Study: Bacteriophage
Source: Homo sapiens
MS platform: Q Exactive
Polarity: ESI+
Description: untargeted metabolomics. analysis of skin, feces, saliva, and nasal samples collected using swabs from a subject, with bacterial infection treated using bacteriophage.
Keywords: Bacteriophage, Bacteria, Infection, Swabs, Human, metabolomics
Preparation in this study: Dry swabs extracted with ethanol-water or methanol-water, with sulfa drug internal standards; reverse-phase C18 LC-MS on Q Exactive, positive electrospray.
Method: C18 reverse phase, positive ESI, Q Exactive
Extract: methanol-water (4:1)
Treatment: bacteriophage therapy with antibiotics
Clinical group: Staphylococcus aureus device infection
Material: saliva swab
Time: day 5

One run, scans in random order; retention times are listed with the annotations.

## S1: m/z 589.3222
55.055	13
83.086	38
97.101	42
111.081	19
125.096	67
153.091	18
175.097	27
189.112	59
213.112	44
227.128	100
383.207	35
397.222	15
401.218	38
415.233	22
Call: Composition C29H49O12+; not identified further. (p = 1.00). RT = 4.56 min.
Annotated peaks: 415.233: C21H35O8+ | 401.218: C20H33O8+ | 397.222: C21H33O7+ | 383.207: C20H31O7+ | 227.128: C12H19O4+ | 213.112: C11H17O4+ | 189.112: C9H17O4+ | 175.097: C8H15O4+ | 153.091: C9H13O2+ | 125.096: C8H13O+ | 111.081: C7H11O+ | 97.101: C7H13+ | 83.086: C6H11+ | 55.055: C4H7+

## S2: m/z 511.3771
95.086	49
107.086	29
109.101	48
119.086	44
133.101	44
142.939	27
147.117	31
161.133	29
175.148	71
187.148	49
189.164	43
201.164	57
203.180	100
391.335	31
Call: Composition C33H51O4+; not identified further. (p = 1.00). RT = 6.98 min.
Annotated peaks: 391.335: C29H43+ | 203.180: C15H23+ | 201.164: C15H21+ | 189.164: C14H21+ | 187.148: C14H19+ | 175.148: C13H19+ | 161.133: C12H17+ | 147.117: C11H15+ | 133.101: C10H13+ | 119.086: C9H11+ | 109.101: C8H13+ | 107.086: C8H11+ | 95.086: C7H11+

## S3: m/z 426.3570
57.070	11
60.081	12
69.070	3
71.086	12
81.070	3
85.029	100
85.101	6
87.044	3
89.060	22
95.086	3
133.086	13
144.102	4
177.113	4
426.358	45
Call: CAR 18:1, C25H47NO4, [M+H]+; acylcarnitine by its class-specific fragments. RT = 5.87 min.
Annotated peaks: 426.358: C25H48NO4+ precursor | 85.101: C6H13+ | 85.029: C4H5O2+ | 71.086: C5H11+ | 60.081: C3H10N+ | 57.070: C4H9+

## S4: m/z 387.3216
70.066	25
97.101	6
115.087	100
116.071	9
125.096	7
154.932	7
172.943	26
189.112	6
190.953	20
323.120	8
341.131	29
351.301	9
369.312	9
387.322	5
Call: Composition C21H43N2O4+; not identified further. (p = 1.00). RT = 4.72 min.
Annotated peaks: 387.322: C21H43N2O4+ precursor | 369.312: C21H41N2O3+ loss of H2O | 351.301: C21H39N2O2+ loss of 2 H2O | 189.112: C9H17O4+ | 125.096: C8H13O+ | 116.071: C5H10NO2+ | 115.087: C5H11N2O+ | 97.101: C7H13+ | 70.066: C4H8N+

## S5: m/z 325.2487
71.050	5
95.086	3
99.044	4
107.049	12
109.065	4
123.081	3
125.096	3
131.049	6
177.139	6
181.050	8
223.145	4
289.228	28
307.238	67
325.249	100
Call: Ion C18H33N2O3+, likely [M+H]+ of C18H32N2O3; structure open. (p = 0.74). RT = 3.37 min.
Annotated peaks: 325.249: C18H33N2O3+ precursor | 307.238: C18H31N2O2+ loss of H2O | 289.228: C18H29N2O+ loss of 2 H2O | 177.139: C11H17N2+ | 131.049: C9H7O+ | 125.096: C8H13O+ | 123.081: C8H11O+ | 109.065: C7H9O+ | 107.049: C7H7O+ | 99.044: C5H7O2+ | 95.086: C7H11+ | 71.050: C4H7O+

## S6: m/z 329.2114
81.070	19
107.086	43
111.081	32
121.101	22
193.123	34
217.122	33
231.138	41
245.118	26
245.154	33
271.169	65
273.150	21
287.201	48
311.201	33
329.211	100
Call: Composition C21H29O3+; not identified further. (p = 1.00). RT = 5.25 min.
Annotated peaks: 329.211: C21H29O3+ precursor | 311.201: C21H27O2+ loss of H2O | 287.201: C19H27O2+ loss of C2H2O | 273.150: C17H21O3+ loss of C4H8 | 271.169: C18H23O2+ loss of C3H6O | 245.154: C16H21O2+ loss of C5H8O | 245.118: C15H17O3+ loss of C6H12 | 231.138: C15H19O2+ loss of C6H10O | 217.122: C14H17O2+ | 193.123: C12H17O2+ | 121.101: C9H13+ | 111.081: C7H11O+ | 107.086: C8H11+ | 81.070: C6H9+

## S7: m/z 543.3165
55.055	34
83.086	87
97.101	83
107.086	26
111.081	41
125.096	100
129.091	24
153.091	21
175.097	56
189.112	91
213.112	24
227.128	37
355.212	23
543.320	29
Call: Tentative composition C28H47O10+. (p = 0.88). RT = 4.49 min.
Annotated peaks: 543.320: C28H47O10+ precursor | 355.212: C19H31O6+ | 227.128: C12H19O4+ | 213.112: C11H17O4+ | 189.112: C9H17O4+ | 175.097: C8H15O4+ | 153.091: C9H13O2+ | 129.091: C7H13O2+ | 125.096: C8H13O+ | 111.081: C7H11O+ | 107.086: C8H11+ | 97.101: C7H13+ | 83.086: C6H11+ | 55.055: C4H7+

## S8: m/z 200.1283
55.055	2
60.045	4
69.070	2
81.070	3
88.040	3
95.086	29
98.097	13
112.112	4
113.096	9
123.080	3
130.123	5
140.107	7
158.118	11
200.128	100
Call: Composition C10H18NO3+; not identified further. (p = 0.95). RT = 3.57 min.
Annotated peaks: 200.128: C10H18NO3+ precursor | 158.118: C8H16NO2+ loss of C2H2O | 140.107: C8H14NO+ loss of C2H4O2 | 130.123: C7H16NO+ loss of C3H2O2 | 123.080: C8H11O+ loss of C2H7NO2 | 113.096: C7H13O+ loss of C3H5NO2 | 112.112: C7H14N+ loss of C3H4O3 | 98.097: C6H12N+ | 95.086: C7H11+ | 88.040: C3H6NO2+ | 81.070: C6H9+ | 69.070: C5H9+ | 60.045: C2H6NO+ | 55.055: C4H7+

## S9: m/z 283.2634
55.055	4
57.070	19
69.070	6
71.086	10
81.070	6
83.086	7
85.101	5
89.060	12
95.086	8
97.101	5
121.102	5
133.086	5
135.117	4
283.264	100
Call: Composition C18H35O2+; not identified further. May be an in-source fragment. (p = 1.00). RT = 6.71 min.
Annotated peaks: 283.264: C18H35O2+ precursor | 135.117: C10H15+ | 121.102: C9H13+ | 97.101: C7H13+ | 95.086: C7H11+ | 85.101: C6H13+ | 83.086: C6H11+ | 81.070: C6H9+ | 71.086: C5H11+ | 69.070: C5H9+ | 57.070: C4H9+ | 55.055: C4H7+

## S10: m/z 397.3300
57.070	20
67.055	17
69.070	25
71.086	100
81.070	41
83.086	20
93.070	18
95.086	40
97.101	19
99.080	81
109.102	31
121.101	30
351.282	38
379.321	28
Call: Ion C24H45O4+, likely [M+H]+ of C24H44O4; structure open. This ion alone may not settle the call. (p = 0.71). RT = 6.45 min.
Annotated peaks: 379.321: C24H43O3+ loss of H2O | 121.101: C9H13+ | 109.102: C8H13+ | 99.080: C6H11O+ | 97.101: C7H13+ | 95.086: C7H11+ | 93.070: C7H9+ | 83.086: C6H11+ | 81.070: C6H9+ | 71.086: C5H11+ | 69.070: C5H9+ | 67.055: C5H7+ | 57.070: C4H9+

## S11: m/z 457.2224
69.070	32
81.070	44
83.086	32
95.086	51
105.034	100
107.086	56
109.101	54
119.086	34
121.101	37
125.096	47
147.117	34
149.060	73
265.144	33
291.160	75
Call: Composition C26H33O7+; not identified further. This ion alone may not settle the call. (p = 0.91). RT = 5.34 min.
Annotated peaks: 291.160: C17H23O4+ | 265.144: C15H21O4+ | 149.060: C9H9O2+ | 147.117: C11H15+ | 125.096: C8H13O+ | 121.101: C9H13+ | 119.086: C9H11+ | 109.101: C8H13+ | 107.086: C8H11+ | 105.034: C7H5O+ | 95.086: C7H11+ | 83.086: C6H11+ | 81.070: C6H9+ | 69.070: C5H9+

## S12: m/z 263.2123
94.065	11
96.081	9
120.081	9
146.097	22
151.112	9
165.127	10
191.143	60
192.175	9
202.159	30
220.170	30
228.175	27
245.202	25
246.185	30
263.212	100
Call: Tentative composition C16H27N2O+. (p = 0.58). RT = 3.62 min.
Annotated peaks: 263.212: C16H27N2O+ precursor | 246.185: C16H24NO+ loss of NH3 | 245.202: C16H25N2+ loss of H2O | 228.175: C16H22N+ loss of H2O + NH3 | 220.170: C14H22NO+ loss of C2H5N | 202.159: C14H20N+ loss of C2H7NO | 192.175: C13H22N+ loss of C3H5NO | 191.143: C13H19O+ loss of C3H8N2 | 165.127: C11H17O+ loss of C5H10N2 | 151.112: C10H15O+ | 146.097: C10H12N+ | 120.081: C8H10N+ | 96.081: C6H10N+ | 94.065: C6H8N+

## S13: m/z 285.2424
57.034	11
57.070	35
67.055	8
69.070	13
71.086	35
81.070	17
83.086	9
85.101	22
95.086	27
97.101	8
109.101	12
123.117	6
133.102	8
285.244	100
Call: MG 14:0, C17H34O4, [M+H-H2O]+ (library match). RT = 4.78 min.
Annotated peaks: 285.244: C17H33O3+ precursor | 123.117: C9H15+ | 109.101: C8H13+ | 97.101: C7H13+ | 95.086: C7H11+ | 85.101: C6H13+ | 83.086: C6H11+ | 81.070: C6H9+ | 71.086: C5H11+ | 69.070: C5H9+ | 67.055: C5H7+ | 57.070: C4H9+ | 57.034: C3H5O+

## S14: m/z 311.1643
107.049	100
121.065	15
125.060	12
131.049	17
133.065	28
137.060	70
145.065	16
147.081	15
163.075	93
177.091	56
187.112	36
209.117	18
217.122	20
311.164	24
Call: Composition C20H23O3+; not identified further. (p = 1.00). RT = 3.03 min.
Annotated peaks: 311.164: C20H23O3+ precursor | 217.122: C14H17O2+ loss of C6H6O | 209.117: C12H17O3+ | 187.112: C13H15O+ | 177.091: C11H13O2+ | 163.075: C10H11O2+ | 147.081: C10H11O+ | 145.065: C10H9O+ | 137.060: C8H9O2+ | 133.065: C9H9O+ | 131.049: C9H7O+ | 125.060: C7H9O2+ | 121.065: C8H9O+ | 107.049: C7H7O+

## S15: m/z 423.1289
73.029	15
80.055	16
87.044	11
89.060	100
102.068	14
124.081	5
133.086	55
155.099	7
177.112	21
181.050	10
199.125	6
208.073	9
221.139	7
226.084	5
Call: Ion C20H23O10+, likely [M+H]+ of C20H22O10; structure open. (p = 0.83). RT = 3.03 min.
Annotated peaks: 181.050: C9H9O4+ | 177.112: C8H17O4+ | 133.086: C6H13O3+ | 89.060: C4H9O2+ | 87.044: C4H7O2+ | 73.029: C3H5O2+
Structure candidates for C20H22O10 [M+H]+, most likely first: COc1cc(C(=O)C(CO)Oc2c(OC)cc(C(=O)O)cc2OC)cc(OC)c1O (0.44) | not listed (0.56)

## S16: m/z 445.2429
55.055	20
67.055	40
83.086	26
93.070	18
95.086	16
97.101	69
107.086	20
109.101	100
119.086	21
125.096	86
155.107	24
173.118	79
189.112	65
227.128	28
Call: Ion C22H37O9+, likely [M+H]+ of C22H36O9; structure open. (p = 0.73). RT = 3.77 min.
Annotated peaks: 227.128: C12H19O4+ | 189.112: C9H17O4+ | 173.118: C9H17O3+ | 155.107: C9H15O2+ | 125.096: C8H13O+ | 119.086: C9H11+ | 109.101: C8H13+ | 107.086: C8H11+ | 97.101: C7H13+ | 95.086: C7H11+ | 93.070: C7H9+ | 83.086: C6H11+ | 67.055: C5H7+ | 55.055: C4H7+

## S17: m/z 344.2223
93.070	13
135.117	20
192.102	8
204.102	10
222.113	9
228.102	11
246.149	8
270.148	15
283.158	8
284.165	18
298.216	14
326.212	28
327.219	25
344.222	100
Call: Ion C21H30NO3+, likely [M+H]+ of C21H29NO3; structure open. (p = 0.92). RT = 6.19 min.
Annotated peaks: 344.222: C21H30NO3+ precursor | 327.219: C21H29NO2+• | 326.212: C21H28NO2+ loss of H2O | 284.165: C18H22NO2+ loss of C3H8O | 283.158: C18H21NO2+• | 270.148: C17H20NO2+ loss of C4H10O | 246.149: C15H20NO2+ loss of C6H10O | 228.102: C14H14NO2+ | 222.113: C12H16NO3+ | 204.102: C12H14NO2+ | 192.102: C11H14NO2+ | 135.117: C10H15+ | 93.070: C7H9+
Structure candidates for C21H29NO3 [M+H]+, most likely first: C=C(C)C1CCC(C)=CC1c1c(O)cc(CCCCC)c(N=O)c1O (0.24) | not listed (0.76)

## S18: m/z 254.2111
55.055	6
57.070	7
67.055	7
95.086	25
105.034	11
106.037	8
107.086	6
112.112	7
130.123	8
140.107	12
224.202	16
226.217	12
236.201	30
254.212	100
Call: Composition C15H28NO2+; not identified further. (p = 0.93). RT = 5.39 min.
Annotated peaks: 254.212: C15H28NO2+ precursor | 236.201: C15H26NO+ loss of H2O | 226.217: C14H28NO+ loss of CO | 224.202: C14H26NO+ loss of CH2O | 140.107: C8H14NO+ | 130.123: C7H16NO+ | 112.112: C7H14N+ | 107.086: C8H11+ | 105.034: C7H5O+ | 95.086: C7H11+ | 67.055: C5H7+ | 57.070: C4H9+ | 55.055: C4H7+

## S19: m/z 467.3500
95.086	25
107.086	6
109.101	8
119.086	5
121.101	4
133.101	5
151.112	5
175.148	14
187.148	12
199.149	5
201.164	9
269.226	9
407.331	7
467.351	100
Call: Composition C31H47O3+; not identified further. (p = 0.99). RT = 6.84 min.
Annotated peaks: 467.351: C31H47O3+ precursor | 407.331: C29H43O+ loss of C2H4O2 | 269.226: C20H29+ | 201.164: C15H21+ | 199.149: C15H19+ | 187.148: C14H19+ | 175.148: C13H19+ | 151.112: C10H15O+ | 133.101: C10H13+ | 121.101: C9H13+ | 119.086: C9H11+ | 109.101: C8H13+ | 107.086: C8H11+ | 95.086: C7H11+

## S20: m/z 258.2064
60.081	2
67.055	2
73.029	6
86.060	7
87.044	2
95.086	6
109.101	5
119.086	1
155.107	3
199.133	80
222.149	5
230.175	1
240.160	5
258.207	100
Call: Composition C14H28NO3+; not identified further. (p = 0.95). RT = 2.87 min.
Annotated peaks: 258.207: C14H28NO3+ precursor | 199.133: C11H19O3+ loss of C3H9N | 109.101: C8H13+ | 95.086: C7H11+ | 86.060: C4H8NO+ | 73.029: C3H5O2+
Structure candidates for C14H28NO3 [M]+, most likely first: CC(=O)CCCCCCC(=O)OCC[N+](C)(C)C (in silico) (0.12) | C[N+](C)(C)CCOC(=O)CCCCCCCC=O (in silico) (0.05) | not listed (0.83)

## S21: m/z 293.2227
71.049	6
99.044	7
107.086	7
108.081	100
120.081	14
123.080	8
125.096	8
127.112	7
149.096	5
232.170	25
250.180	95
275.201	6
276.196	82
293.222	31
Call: C17H29N2O2+ fits the precursor and fragments; [M+H]+ of C17H28N2O2. Structure not assigned. RT = 3.21 min.
Annotated peaks: 293.222: C17H29N2O2+ precursor | 276.196: C17H26NO2+ loss of NH3 | 250.180: C15H24NO2+ loss of C2H5N | 232.170: C15H22NO+ loss of C2H7NO | 149.096: C10H13O+ | 127.112: C8H15O+ | 125.096: C8H13O+ | 123.080: C8H11O+ | 120.081: C8H10N+ | 108.081: C7H10N+ | 107.086: C8H11+ | 99.044: C5H7O2+ | 71.049: C4H7O+
